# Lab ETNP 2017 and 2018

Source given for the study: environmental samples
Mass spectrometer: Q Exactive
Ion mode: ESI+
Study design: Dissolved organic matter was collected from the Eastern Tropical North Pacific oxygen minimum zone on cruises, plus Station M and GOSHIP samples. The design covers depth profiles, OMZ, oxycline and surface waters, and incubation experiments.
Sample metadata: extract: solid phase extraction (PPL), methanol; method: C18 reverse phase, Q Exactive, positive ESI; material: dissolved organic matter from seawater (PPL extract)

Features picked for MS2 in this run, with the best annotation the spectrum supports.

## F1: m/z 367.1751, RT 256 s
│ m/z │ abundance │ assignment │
│ 367.174 │ 100.0 │ precursor │
│ 349.165 │ 41.1 │ C19H25O6+ loss of H2O │
│ 303.159 │ 40.5 │ C18H23O4+ loss of CH2O2 + H2O │
│ 331.154 │ 34.9 │ C19H23O5+ loss of 2 H2O │
│ 271.133 │ 32.5 │ C17H19O3+ loss of C2H8O4 │
│ 289.143 │ 32.5 │ C17H21O4+ loss of C2H6O3 │
│ 321.170 │ 32.4 │ C18H25O5+ loss of CH2O2 │
│ 243.139 │ 30.6 │ C16H19O2+ │
│ 229.123 │ 27.8 │ C15H17O2+ │
│ 123.080 │ 27.4 │  │
C19H27O7+; most likely C19H26O7 as [M+H]+. No structure assigned.

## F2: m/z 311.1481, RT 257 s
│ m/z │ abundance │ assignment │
│ 311.148 │ 100.0 │ precursor │
│ 233.117 │ 79.6 │ C14H17O3+ loss of C2H6O3 │
│ 265.143 │ 65.2 │ C15H21O4+ loss of CH2O2 │
│ 205.122 │ 62.1 │ C13H17O2+ │
│ 123.081 │ 49.8 │  │
│ 293.138 │ 49.4 │ C16H21O5+ loss of H2O │
│ 187.112 │ 43.8 │ C13H15O+ │
│ 247.133 │ 43.2 │ C15H19O3+ loss of CH2O2 + H2O │
│ 223.132 │ 39.0 │ C13H19O3+ loss of C3H4O3 │
│ 109.065 │ 36.3 │ C7H9O+ │
C16H23O6+; most likely C16H22O6 as [M+H]+. No structure assigned.

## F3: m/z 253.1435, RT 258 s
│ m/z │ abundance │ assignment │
│ 113.060 │ 100.0 │ C6H9O2+ │
│ 123.080 │ 37.5 │  │
│ 253.143 │ 28.0 │ precursor │
│ 235.133 │ 22.8 │ C14H19O3+ loss of H2O │
│ 137.096 │ 17.4 │ C9H13O+ │
│ 189.127 │ 16.2 │ C13H17O+ loss of CH2O2 + H2O │
│ 125.060 │ 15.2 │ C7H9O2+ │
│ 175.112 │ 9.2 │ C12H15O+ loss of C2H6O3 │
│ 217.122 │ 8.9 │ C14H17O2+ loss of 2 H2O │
│ 195.102 │ 8.7 │ C11H15O3+ loss of C3H6O │
Ion formula C14H21O4+; adduct and structure open.
